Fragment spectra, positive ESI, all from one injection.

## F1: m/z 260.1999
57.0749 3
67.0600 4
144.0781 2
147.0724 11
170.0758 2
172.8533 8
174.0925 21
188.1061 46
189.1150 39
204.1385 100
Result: Composition C17H26NO+; not identified further. Confidence 0.99. tR 29.6 min.
Fragment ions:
- 174.0925: C11H12NO+ loss of C6H14
- 188.1061: C12H14NO+ loss of C5H12
- 204.1385: C13H18NO+ loss of C4H8

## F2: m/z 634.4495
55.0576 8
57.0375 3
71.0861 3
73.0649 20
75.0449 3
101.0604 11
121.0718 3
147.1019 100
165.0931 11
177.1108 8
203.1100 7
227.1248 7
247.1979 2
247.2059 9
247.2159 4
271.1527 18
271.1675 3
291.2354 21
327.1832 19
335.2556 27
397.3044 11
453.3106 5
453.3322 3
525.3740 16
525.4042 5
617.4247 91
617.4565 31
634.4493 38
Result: C33H64NO10+; most likely C33H60O10 as [M+NH4]+. No structure assigned. Confidence 0.90. tR 30.9 min.
Fragment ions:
- 73.0649: C4H9O+
- 101.0604: C5H9O2+
- 147.1019: C7H15O3+
- 177.1108: C8H17O4+
- 247.2059: C17H27O+
- 271.1527: C14H23O5+
- 617.4247: C33H61O10+ loss of NH3
- 634.4493: precursor

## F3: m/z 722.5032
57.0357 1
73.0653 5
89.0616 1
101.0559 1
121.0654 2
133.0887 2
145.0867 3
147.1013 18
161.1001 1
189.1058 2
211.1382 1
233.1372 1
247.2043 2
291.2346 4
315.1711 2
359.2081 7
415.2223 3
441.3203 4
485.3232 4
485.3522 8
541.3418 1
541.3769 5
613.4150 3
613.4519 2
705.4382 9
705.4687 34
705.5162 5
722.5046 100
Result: Not annotated. tR 31.0 min.

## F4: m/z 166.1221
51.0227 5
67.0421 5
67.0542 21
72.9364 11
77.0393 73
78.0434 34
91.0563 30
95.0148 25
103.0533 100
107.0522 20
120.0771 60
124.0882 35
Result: Composition C10H16NO+; not identified further. Confidence 1.00. tR 31.1 min.
Fragment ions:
- 51.0227: C4H3+
- 67.0542: C5H7+ loss of C5H9NO
- 77.0393: C6H5+ loss of C4H11NO
- 103.0533: C8H7+ loss of C2H9NO

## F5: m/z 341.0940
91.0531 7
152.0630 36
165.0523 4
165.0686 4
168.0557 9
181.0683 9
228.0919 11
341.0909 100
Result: C19H18O4P+; most likely C19H17O4P as [M+H]+. No structure assigned. Confidence 0.93. tR 31.2 min.
Structure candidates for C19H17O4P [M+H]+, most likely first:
- 43% (4-methylphenyl) diphenyl phosphate, Cc1ccc(OP(=O)(Oc2ccccc2)Oc2ccccc2)cc1
- 23% Diphenylcresyl phosphate, Cc1ccccc1OP(=O)(Oc1ccccc1)Oc1ccccc1
- 4% (2-benzylphenyl) phenyl hydrogen phosphate, O=P(O)(Oc1ccccc1)Oc1ccccc1Cc1ccccc1
- 30% not listed
Fragment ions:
- 91.0531: C7H7+
- 341.0909: precursor

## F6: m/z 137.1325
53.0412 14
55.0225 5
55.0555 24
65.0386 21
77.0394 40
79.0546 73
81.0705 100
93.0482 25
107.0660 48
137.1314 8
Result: Composition C10H17+; not identified further. Confidence 1.00. tR 31.3 min.
Fragment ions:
- 55.0555: C4H7+ loss of C6H10
- 65.0386: C5H5+ loss of C5H12
- 79.0546: C6H7+ loss of C4H10
- 81.0705: C6H9+ loss of C4H8
- 137.1314: precursor

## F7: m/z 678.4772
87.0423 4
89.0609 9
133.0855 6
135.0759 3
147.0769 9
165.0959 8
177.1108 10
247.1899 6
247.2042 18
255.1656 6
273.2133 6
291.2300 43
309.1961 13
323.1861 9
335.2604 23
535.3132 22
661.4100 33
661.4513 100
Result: Composition C35H68NO11+; not identified further. Confidence 1.00. tR 31.7 min.
Fragment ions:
- 89.0609: C4H9O2+
- 133.0855: C6H13O3+
- 177.1108: C8H17O4+
- 247.1899: C13H27O4+
- 247.2042: C17H27O+
- 291.2300: C19H31O2+
- 323.1861: C18H27O5+
- 535.3132: C26H47O11+
- 661.4513: C35H65O11+ loss of NH3

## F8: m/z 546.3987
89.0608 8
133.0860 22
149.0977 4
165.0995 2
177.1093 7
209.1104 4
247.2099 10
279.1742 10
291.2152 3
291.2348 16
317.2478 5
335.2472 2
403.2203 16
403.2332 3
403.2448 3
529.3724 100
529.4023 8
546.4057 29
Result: C29H56NO8+; most likely C29H52O8 as [M+NH4]+. No structure assigned. Class: Benzene and substituted derivatives. Confidence 0.94. tR 31.8 min.
Structure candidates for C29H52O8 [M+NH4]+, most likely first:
- 31% CCCCCCC(C)(C)c1ccc(OCCOCCOCCOCCOCCOCCOCCO)cc1
- 15% CCCCCCCCCc1ccc(OCCOCCOCCOCCOCCOCCOCCO)cc1
- 5% CCC(C)CCC(CC)c1ccc(OCCOCCOCCOCCOCCOCCOCCO)cc1
- 4% CC(C)CCCCCCc1ccc(OCCOCCOCCOCCOCCOCCOCCO)cc1
- 45% not listed
Fragment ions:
- 279.1742: C20H23O+
- 529.3724: C29H53O8+ loss of NH3
- 546.4057: precursor

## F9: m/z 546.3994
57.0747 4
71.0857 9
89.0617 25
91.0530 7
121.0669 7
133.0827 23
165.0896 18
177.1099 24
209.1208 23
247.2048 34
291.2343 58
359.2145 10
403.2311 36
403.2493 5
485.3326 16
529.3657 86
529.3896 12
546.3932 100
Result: No annotation. tR 31.9 min.

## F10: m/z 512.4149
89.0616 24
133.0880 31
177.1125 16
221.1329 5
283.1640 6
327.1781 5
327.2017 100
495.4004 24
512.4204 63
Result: Composition C26H58NO8+; not identified further. Class: Organooxygen compounds. Confidence 0.99. tR 32.2 min.
Fragment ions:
- 177.1125: C8H17O4+
- 327.2017: C14H31O8+
- 512.4204: precursor

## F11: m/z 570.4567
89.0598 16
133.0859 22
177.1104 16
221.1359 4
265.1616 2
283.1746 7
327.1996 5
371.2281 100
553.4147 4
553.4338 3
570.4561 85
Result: C29H64NO9+; most likely C29H60O9 as [M+NH4]+. No structure assigned. Class: Organooxygen compounds. Confidence 0.95. tR 33.1 min.
Structure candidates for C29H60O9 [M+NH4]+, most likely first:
- 23% CCCCCCCCCCCC(C)OCCOCCOCCOCCOCCOCCOCCOCCO
- 6% CCCCCCCCCCCCCOCCOCCOCCOCCOCCOCCOCCOCCO
- 3% CCCCCCC(CCCCCC)OCCOCCOCCOCCOCCOCCOCCOCCO (in silico)
- 68% not listed
Fragment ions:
- 89.0598: C4H9O2+
- 133.0859: C6H13O3+
- 283.1746: C12H27O7+
- 327.1996: C14H31O8+
- 371.2281: C16H35O9+
- 570.4561: precursor

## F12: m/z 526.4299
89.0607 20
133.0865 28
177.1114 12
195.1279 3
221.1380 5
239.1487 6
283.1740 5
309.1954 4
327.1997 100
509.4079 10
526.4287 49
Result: C27H60NO8+; most likely C27H56O8 as [M+NH4]+. No structure assigned. Class: Organooxygen compounds. Confidence 0.92. tR 33.1 min.
Fragment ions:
- 239.1487: C10H23O6+
- 283.1740: C12H27O7+
- 327.1997: C14H31O8+
- 509.4079: C27H57O8+ loss of NH3
- 526.4287: precursor

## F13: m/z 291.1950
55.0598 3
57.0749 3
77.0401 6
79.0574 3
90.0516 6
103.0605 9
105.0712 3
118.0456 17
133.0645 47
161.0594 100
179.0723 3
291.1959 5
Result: [M+H]+ of Octinoxate (C18H26O3); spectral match. CCCCC(CC)COC(=O)C=Cc1ccc(OC)cc1. Class: Phenylpropanoids and polyketides / Cinnamic acids and derivatives. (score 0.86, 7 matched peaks). tR 33.4 min.
Fragment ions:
- 105.0712: C8H9+
- 133.0645: C9H9O+
- 161.0594: C10H9O2+
- 291.1959: precursor

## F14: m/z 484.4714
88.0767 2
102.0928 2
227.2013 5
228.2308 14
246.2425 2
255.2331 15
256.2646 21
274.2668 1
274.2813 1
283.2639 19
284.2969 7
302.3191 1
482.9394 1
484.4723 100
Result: Best ion formula, uncertain: C30H62NO3+. Confidence 0.75. tR 33.9 min.
Fragment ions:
- 88.0767: C4H10NO+
- 227.2013: C14H27O2+
- 228.2308: C14H30NO+
- 246.2425: C14H32NO2+
- 255.2331: C16H31O2+
- 256.2646: C16H34NO+
- 283.2639: C18H35O2+
- 284.2969: C18H38NO+
- 484.4723: precursor

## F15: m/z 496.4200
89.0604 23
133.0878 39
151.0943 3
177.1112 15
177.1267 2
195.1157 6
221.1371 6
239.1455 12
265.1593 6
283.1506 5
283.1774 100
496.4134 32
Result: Composition C26H58NO7+; not identified further. Confidence 0.92. tR 34.0 min.
Fragment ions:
- 283.1774: C12H27O7+

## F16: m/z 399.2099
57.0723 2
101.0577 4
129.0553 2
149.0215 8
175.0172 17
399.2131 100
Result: No annotation. tR 34.0 min.

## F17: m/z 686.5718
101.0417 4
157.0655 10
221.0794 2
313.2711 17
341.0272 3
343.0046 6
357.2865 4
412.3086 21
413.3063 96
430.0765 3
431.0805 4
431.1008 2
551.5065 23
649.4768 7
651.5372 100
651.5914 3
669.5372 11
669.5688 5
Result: Formula only (level 4): ion C43H76NO5+; adduct uncertain. tR 34.0 min.
Fragment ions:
- 157.0655: C11H9O+
- 412.3086: C23H42NO5+
- 413.3063: C27H41O3+
- 651.5372: C43H71O4+ loss of H2O + NH3

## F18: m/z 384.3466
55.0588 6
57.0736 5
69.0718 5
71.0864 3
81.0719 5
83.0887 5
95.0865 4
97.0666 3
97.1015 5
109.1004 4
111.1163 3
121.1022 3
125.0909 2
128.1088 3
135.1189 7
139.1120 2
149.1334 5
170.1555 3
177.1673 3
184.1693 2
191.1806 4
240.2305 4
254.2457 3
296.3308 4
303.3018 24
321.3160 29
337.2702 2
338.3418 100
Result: C23H46NO3+; most likely C23H45NO3 as [M+H]+. No structure assigned. Class: Fatty Acyls. Confidence 0.95. tR 34.5 min.
Fragment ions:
- 97.1015: C7H13+
- 149.1334: C11H17+
- 240.2305: C15H30NO+
- 296.3308: C20H42N+ loss of C3H4O3
- 321.3160: C22H41O+ loss of CH5NO2
- 338.3418: C22H44NO+ loss of CH2O2

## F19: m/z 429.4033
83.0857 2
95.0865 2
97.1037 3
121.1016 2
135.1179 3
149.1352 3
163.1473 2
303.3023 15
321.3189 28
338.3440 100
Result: Composition C25H53N2O3+; not identified further. Confidence 0.97. tR 34.6 min.
Fragment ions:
- 303.3023: C17H39N2O2+
- 338.3440: C22H44NO+ loss of C3H9NO2

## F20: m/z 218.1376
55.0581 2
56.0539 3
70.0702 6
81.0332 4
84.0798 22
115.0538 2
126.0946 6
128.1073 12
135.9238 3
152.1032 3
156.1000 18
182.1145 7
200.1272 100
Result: Composition C10H20NO4+; not identified further. Confidence 1.00. tR 34.7 min.
Fragment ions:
- 81.0332: C5H5O+
- 84.0798: C5H10N+
- 128.1073: C7H14NO+ loss of C3H6O3
- 200.1272: C10H18NO3+ loss of H2O

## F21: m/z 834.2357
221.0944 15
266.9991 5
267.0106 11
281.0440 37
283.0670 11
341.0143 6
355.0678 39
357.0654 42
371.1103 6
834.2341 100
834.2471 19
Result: Unknown. tR 35.7 min.

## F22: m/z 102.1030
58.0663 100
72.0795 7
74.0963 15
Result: C4H12N3+; most likely C4H11N3 as [M+H]+. No structure assigned. Confidence 0.96. tR 35.7 min.
Fragment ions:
- 58.0663: C3H8N+ loss of CH4N2

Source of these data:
Source given for the study: vinegar
MS platform: Agilent 5977B,  TripleTOF5600
Material: commercial vinegar
Project: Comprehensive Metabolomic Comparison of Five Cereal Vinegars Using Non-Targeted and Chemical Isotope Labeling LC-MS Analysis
